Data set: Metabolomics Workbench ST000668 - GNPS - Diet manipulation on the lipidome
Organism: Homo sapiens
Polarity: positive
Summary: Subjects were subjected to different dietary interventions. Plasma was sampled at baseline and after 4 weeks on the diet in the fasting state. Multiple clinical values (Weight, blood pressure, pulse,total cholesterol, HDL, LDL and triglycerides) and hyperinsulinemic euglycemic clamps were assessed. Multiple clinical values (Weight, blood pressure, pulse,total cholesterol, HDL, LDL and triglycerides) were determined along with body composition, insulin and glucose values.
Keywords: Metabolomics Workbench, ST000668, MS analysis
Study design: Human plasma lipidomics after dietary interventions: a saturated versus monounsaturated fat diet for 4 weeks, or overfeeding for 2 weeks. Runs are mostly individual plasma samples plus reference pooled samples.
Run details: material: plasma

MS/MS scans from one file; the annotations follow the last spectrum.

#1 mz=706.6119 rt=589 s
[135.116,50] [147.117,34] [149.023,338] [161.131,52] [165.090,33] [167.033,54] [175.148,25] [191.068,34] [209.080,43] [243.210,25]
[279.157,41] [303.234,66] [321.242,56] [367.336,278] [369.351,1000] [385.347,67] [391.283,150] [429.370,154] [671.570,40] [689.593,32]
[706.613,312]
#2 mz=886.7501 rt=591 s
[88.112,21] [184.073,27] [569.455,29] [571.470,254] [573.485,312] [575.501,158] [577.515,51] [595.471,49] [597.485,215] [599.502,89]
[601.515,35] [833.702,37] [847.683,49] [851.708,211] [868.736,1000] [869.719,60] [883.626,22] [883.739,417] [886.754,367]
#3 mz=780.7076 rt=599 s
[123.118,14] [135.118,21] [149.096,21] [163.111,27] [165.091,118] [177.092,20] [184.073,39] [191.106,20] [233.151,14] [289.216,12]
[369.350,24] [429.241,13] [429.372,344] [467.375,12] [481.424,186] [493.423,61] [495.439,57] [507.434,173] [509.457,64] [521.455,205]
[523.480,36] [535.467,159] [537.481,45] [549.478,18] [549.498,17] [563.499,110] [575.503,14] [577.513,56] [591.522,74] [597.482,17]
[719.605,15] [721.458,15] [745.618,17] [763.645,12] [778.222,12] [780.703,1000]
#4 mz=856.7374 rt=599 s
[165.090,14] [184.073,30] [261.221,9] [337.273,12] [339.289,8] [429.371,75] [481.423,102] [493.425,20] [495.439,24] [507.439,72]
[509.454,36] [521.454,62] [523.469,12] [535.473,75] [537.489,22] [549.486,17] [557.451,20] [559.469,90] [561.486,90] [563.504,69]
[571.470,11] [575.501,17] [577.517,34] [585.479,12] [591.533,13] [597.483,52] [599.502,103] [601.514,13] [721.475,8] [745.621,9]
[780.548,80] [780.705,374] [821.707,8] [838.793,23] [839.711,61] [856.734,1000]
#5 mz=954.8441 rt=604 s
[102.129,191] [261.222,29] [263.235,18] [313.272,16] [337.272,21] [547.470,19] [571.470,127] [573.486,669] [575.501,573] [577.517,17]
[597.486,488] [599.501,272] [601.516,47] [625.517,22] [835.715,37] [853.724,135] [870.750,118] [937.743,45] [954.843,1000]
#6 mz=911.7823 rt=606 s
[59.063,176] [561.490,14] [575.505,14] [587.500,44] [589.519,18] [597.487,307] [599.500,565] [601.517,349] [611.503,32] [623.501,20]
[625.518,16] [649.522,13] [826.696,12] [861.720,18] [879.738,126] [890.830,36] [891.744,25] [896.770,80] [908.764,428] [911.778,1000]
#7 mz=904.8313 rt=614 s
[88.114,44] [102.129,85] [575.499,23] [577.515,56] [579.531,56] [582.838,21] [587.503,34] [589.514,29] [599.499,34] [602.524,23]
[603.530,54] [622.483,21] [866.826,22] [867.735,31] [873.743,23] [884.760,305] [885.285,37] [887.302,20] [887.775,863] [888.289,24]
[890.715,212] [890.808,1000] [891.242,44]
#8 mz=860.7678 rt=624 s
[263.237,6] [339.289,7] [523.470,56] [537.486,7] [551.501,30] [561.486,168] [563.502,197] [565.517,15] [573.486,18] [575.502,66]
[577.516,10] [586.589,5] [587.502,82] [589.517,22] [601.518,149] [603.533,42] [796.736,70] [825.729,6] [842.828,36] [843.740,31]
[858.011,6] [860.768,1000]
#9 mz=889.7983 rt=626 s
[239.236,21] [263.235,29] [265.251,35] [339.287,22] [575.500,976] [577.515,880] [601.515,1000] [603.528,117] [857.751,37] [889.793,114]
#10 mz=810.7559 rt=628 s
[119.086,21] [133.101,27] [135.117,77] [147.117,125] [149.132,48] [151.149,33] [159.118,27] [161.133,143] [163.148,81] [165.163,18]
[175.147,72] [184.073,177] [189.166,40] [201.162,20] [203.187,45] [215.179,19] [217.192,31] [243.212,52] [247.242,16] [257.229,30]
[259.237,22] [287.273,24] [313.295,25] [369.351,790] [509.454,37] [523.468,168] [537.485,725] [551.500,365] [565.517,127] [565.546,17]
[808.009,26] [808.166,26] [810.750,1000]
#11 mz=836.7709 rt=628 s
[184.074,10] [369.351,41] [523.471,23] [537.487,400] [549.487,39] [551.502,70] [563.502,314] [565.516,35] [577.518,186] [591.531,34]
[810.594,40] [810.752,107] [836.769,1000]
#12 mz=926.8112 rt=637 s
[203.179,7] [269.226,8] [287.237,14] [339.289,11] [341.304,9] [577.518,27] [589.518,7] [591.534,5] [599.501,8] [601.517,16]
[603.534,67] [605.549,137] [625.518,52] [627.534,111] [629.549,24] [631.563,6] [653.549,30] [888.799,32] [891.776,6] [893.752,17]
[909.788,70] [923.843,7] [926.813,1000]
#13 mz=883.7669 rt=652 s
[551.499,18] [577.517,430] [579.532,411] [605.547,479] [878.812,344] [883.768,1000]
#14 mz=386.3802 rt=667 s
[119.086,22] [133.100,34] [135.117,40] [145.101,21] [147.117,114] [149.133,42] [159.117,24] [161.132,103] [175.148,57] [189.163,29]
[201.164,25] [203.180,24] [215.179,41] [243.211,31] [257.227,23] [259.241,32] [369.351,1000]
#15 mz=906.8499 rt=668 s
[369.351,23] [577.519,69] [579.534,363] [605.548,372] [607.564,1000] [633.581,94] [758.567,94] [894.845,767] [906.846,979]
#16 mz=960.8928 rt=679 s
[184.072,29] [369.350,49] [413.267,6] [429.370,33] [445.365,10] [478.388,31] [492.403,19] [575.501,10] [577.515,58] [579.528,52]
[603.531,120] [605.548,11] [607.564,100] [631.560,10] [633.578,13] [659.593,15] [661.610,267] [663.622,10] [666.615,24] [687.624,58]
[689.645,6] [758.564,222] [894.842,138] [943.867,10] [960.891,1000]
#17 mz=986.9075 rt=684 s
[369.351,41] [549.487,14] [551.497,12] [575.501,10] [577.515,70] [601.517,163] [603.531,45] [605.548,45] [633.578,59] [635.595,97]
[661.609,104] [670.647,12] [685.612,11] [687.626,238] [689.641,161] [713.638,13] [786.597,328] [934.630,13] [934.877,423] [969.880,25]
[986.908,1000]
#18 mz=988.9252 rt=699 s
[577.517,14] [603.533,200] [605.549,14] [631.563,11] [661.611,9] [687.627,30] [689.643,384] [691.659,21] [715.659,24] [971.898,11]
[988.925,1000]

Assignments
1 (706.6119): [M+NH4]+ of CE 20:4;O, C47H76O3. Estimated probability 0.93.
Peak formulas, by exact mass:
  m/z 135.116 C10H15+
  m/z 149.023 C8H5O3+
  m/z 161.131 C12H17+
  m/z 321.242 C20H33O3+
  m/z 367.336 C27H43+
  m/z 369.351 C27H45+
  m/z 385.347 C27H45O+
  m/z 429.370 C29H49O2+
  m/z 706.613 precursor
2 (886.7501): The ion is C55H100NO7+.
Peak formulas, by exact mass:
  m/z 571.470 C37H63O4+
  m/z 573.485 C37H65O4+
  m/z 575.501 C37H67O4+
  m/z 577.515 C37H69O4+
  m/z 597.485 C39H65O4+
  m/z 599.502 C39H67O4+
  m/z 851.708 C55H95O6+
  m/z 868.736 C55H98NO6+
  m/z 869.719 C55H97O7+
  m/z 886.754 precursor
3 (780.7076): The ion is C48H94NO6+. Likely class: Glycerolipids.
Peak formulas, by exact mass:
  m/z 123.118 C9H15+
  m/z 135.118 C10H15+
  m/z 149.096 C10H13O+
  m/z 163.111 C11H15O+
  m/z 165.091 C10H13O2+
  m/z 177.092 C11H13O2+
  m/z 184.073 C9H12O4+•
  m/z 191.106 C12H15O2+
  m/z 369.350 C27H45+
  m/z 429.372 C29H49O2+
  m/z 481.424 C30H57O4+
  m/z 493.423 C31H57O4+
  m/z 495.439 C31H59O4+
  m/z 509.457 C32H61O4+
  m/z 521.455 C33H61O4+
  m/z 563.499 C36H67O4+
  m/z 591.522 C37H69NO4+•
  m/z 780.703 precursor
4 (856.7374): The ion is C54H98NO6+.
Peak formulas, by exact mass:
  m/z 429.371 C29H49O2+
  m/z 481.423 C30H57O4+
  m/z 493.425 C31H57O4+
  m/z 495.439 C31H59O4+
  m/z 507.439 C32H59O4+
  m/z 509.454 C32H61O4+
  m/z 521.454 C33H61O4+
  m/z 535.473 C34H63O4+
  m/z 537.489 C34H65O4+
  m/z 549.486 C35H65O4+
  m/z 559.469 C36H63O4+
  m/z 561.486 C36H65O4+
  m/z 563.504 C36H67O4+
  m/z 575.501 C37H67O4+
  m/z 577.517 C37H69O4+
  m/z 597.483 C39H65O4+
  m/z 599.502 C39H67O4+
  m/z 780.705 C48H94NO6+
  m/z 839.711 C54H95O6+
  m/z 856.734 precursor
5 (954.8441): The ion is C61H112NO6+. Estimated probability 0.91.
Peak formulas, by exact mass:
  m/z 261.222 C18H29O+
  m/z 571.470 C37H63O4+
  m/z 573.486 C37H65O4+
  m/z 575.501 C37H67O4+
  m/z 597.486 C39H65O4+
  m/z 599.501 C39H67O4+
  m/z 601.516 C39H69O4+
  m/z 853.724 C55H97O6+
  m/z 870.750 C55H100NO6+
  m/z 954.843 precursor
6 (911.7823): The ion is C57H103N2O6+. Another ion of the same compound would help confirm this.
7 (904.8313): Not annotated.
8 (860.7678): The ion is C54H102NO6+.
Peak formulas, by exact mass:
  m/z 523.470 C33H63O4+
  m/z 551.501 C35H67O4+
  m/z 561.486 C36H65O4+
  m/z 563.502 C36H67O4+
  m/z 565.517 C36H69O4+
  m/z 573.486 C37H65O4+
  m/z 575.502 C37H67O4+
  m/z 577.516 C37H69O4+
  m/z 587.502 C38H67O4+
  m/z 589.517 C38H69O4+
  m/z 601.518 C39H69O4+
  m/z 603.533 C39H71O4+
  m/z 796.736 C49H98NO6+
  m/z 843.740 C54H99O6+
  m/z 860.768 precursor
9 (889.7983): The ion is C55H105N2O6+. Another ion of the same compound would help confirm this. Estimated probability 0.92.
Peak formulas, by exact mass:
  m/z 603.528 C34H71N2O6+
  m/z 889.793 precursor
10 (810.7559): triacylglycerol; TG 47:0; C50H96O6; [M+NH4]+. Sum composition; the individual chains are not resolved.
Peak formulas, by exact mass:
  m/z 135.117 C10H15+
  m/z 147.117 C11H15+
  m/z 149.132 C11H17+
  m/z 151.149 C11H19+
  m/z 161.133 C12H17+
  m/z 163.148 C12H19+
  m/z 175.147 C13H19+
  m/z 243.212 C18H27+
  m/z 369.351 C27H45+
  m/z 509.454 C32H61O4+
  m/z 523.468 C33H63O4+
  m/z 537.485 C34H65O4+
  m/z 551.500 C35H67O4+
  m/z 565.517 C36H69O4+
  m/z 810.750 precursor
11 (836.7709): The ion is C52H102NO6+. Likely class: Glycerolipids.
Peak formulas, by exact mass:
  m/z 369.351 C27H45+
  m/z 523.471 C33H63O4+
  m/z 537.487 C34H65O4+
  m/z 549.487 C35H65O4+
  m/z 551.502 C35H67O4+
  m/z 563.502 C36H67O4+
  m/z 565.516 C36H69O4+
  m/z 577.518 C37H69O4+
  m/z 591.531 C38H71O4+
  m/z 810.752 C50H100NO6+
  m/z 836.769 precursor
12 (926.8112): The ion is C59H108NO6+.
Peak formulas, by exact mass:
  m/z 203.179 C15H23+
  m/z 269.226 C20H29+
  m/z 287.237 C20H31O+
  m/z 339.289 C21H39O3+
  m/z 341.304 C21H41O3+
  m/z 577.518 C37H69O4+
  m/z 589.518 C38H69O4+
  m/z 599.501 C39H67O4+
  m/z 601.517 C39H69O4+
  m/z 603.534 C39H71O4+
  m/z 605.549 C39H73O4+
  m/z 625.518 C41H69O4+
  m/z 627.534 C41H71O4+
  m/z 629.549 C41H73O4+
  m/z 631.563 C41H75O4+
  m/z 653.549 C43H73O4+
  m/z 888.799 C56H106NO6+
  m/z 891.776 C59H103O5+
  m/z 909.788 C59H105O6+
  m/z 926.813 precursor
13 (883.7669): Best ion formula, uncertain: C55H104NaO6+.
14 (386.3802): The ion is C27H48N+.
Peak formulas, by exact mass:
  m/z 135.117 C10H15+
  m/z 147.117 C11H15+
  m/z 149.133 C11H17+
  m/z 161.132 C12H17+
  m/z 175.148 C13H19+
  m/z 215.179 C16H23+
  m/z 369.351 C27H45+
15 (906.8499): The ion is C57H112NO6+.
Peak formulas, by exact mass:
  m/z 577.519 C37H69O4+
  m/z 579.534 C37H71O4+
  m/z 605.548 C39H73O4+
  m/z 607.564 C39H75O4+
  m/z 633.581 C41H77O4+
  m/z 906.846 precursor
16 (960.8928): The ion is C61H118NO6+. Estimated probability 1.00.
Peak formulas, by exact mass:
  m/z 184.072 C9H12O4+•
  m/z 369.350 C27H45+
  m/z 429.370 C29H49O2+
  m/z 478.388 C29H52NO4+
  m/z 492.403 C30H54NO4+
  m/z 577.515 C37H69O4+
  m/z 603.531 C39H71O4+
  m/z 607.564 C39H75O4+
  m/z 633.578 C41H77O4+
  m/z 659.593 C43H79O4+
  m/z 661.610 C43H81O4+
  m/z 687.624 C45H83O4+
  m/z 894.842 C56H112NO6+
  m/z 960.891 precursor
17 (986.9075): The ion is C63H120NO6+.
Peak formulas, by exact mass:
  m/z 369.351 C27H45+
  m/z 577.515 C37H69O4+
  m/z 601.517 C39H69O4+
  m/z 603.531 C39H71O4+
  m/z 605.548 C39H73O4+
  m/z 633.578 C41H77O4+
  m/z 635.595 C41H79O4+
  m/z 661.609 C43H81O4+
  m/z 687.626 C45H83O4+
  m/z 689.641 C45H85O4+
  m/z 934.877 C59H116NO6+
  m/z 969.880 C63H117O6+
  m/z 986.908 precursor
18 (988.9252): Level 3: TG 60:2 | C63H118O6 | [M+NH4]+.
Peak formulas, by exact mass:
  m/z 603.533 C39H71O4+
  m/z 687.627 C45H83O4+
  m/z 689.643 C45H85O4+
  m/z 691.659 C45H87O4+
  m/z 715.659 C47H87O4+
  m/z 988.925 precursor
